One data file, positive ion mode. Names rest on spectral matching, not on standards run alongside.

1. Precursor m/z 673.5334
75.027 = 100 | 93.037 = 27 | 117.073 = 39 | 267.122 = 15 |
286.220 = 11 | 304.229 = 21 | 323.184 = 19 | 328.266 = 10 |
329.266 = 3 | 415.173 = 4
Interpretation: Not annotated. RT = 655 s

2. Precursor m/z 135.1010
55.055 = 1 | 59.050 = 4 <C3H7O+ (loss of C3H8O2)> | 73.065 = 100 <C4H9O+ (loss of C2H6O2)> | 74.069 = 3 |
89.060 = 25 <C4H9O2+ (loss of C2H6O)> | 91.055 = 1 | 117.091 = 2
Interpretation: The ion is C6H15O3+. Class: Organooxygen compounds. RT = 665 s

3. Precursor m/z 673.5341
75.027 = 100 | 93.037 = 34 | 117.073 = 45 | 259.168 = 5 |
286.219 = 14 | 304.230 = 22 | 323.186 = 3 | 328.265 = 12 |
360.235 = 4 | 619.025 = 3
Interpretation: No annotation. RT = 665 s

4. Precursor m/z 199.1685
69.070 = 100 <C5H9+ (loss of C7H14O2)> | 74.097 = 69 | 85.013 = 5 | 93.000 = 5 |
94.040 = 4 | 100.076 = 8 | 111.117 = 45 <C8H15+ (loss of C4H8O2)> | 111.898 = 4 |
148.819 = 6 | 158.153 = 8
Interpretation: C12H23O2+; most likely C12H22O2 as [M+H]+. No structure assigned. RT = 670 s

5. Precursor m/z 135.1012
59.050 = 5 <C3H7O+ (loss of C3H8O2)> | 63.978 = 1 | 72.919 = 1 | 73.065 = 100 <C4H9O+ (loss of C2H6O2)> |
74.069 = 2 | 89.060 = 20 <C4H9O2+ (loss of C2H6O)> | 90.026 = 1 | 117.091 = 2
Interpretation: The ion is C6H15O3+. Class: Organooxygen compounds. RT = 675 s

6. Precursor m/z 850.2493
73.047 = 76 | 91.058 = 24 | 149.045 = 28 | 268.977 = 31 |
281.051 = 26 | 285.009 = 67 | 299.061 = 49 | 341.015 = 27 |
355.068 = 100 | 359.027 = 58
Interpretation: Unknown. RT = 676 s

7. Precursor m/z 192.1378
59.050 = 19 <C3H7O+ (loss of C9H11N)> | 63.932 = 7 | 67.037 = 7 | 119.049 = 100 <C8H7O+ (loss of C4H11N)> |
135.116 = 10 <C10H15+ (loss of C2H3NO)> | 139.995 = 8 | 172.021 = 8 | 174.149 = 11 |
192.138 = 92 <C12H18NO+ precursor>
Interpretation: The ion is C12H18NO+. Class: Benzene and substituted derivatives. RT = 677 s

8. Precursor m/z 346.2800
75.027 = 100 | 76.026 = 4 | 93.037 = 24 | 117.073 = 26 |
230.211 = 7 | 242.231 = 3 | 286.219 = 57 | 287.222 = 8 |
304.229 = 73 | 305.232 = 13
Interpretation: No annotation. RT = 678 s

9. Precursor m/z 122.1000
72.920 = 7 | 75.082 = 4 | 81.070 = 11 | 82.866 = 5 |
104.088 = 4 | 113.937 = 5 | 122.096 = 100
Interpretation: Unassigned. RT = 679 s

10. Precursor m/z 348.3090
57.071 = 26 | 67.055 = 21 | 71.086 = 26 <C5H11+> | 81.070 = 41 <C6H9+> |
83.086 = 28 <C6H11+> | 85.101 = 18 <C6H13+> | 95.086 = 61 <C7H11+> | 109.101 = 33 <C8H13+> |
123.117 = 18 <C9H15+> | 313.272 = 100 <C19H37O3+ (loss of H2O + NH3)>
Interpretation: C19H38O4, [M+NH4]+: MG 16:0 or an isomer (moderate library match). The spectrum gives chain length, not branching or attachment site. Belongs to monoacylglycerol. RT = 682 s

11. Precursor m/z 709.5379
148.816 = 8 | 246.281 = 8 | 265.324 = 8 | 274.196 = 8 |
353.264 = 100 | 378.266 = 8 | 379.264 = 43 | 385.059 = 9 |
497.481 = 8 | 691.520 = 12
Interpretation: Unassigned. RT = 683 s

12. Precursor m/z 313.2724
57.071 = 80 <C4H9+> | 71.086 = 56 <C5H11+> | 81.070 = 48 <C6H9+> | 83.086 = 33 <C6H11+> |
85.101 = 35 <C6H13+> | 91.055 = 100 <C7H7+> | 95.086 = 70 <C7H11+> | 109.101 = 33 <C8H13+> |
149.023 = 45 | 313.272 = 96 <C19H37O3+ precursor>
Interpretation: The ion is C19H37O3+. Class: Glycerolipids. RT = 683 s

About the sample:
Organisms in the study include: Bacteria, Fungi
MS platform: Q Exactive Plus
Setting: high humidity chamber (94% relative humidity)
Material: building material coupon swab
Study: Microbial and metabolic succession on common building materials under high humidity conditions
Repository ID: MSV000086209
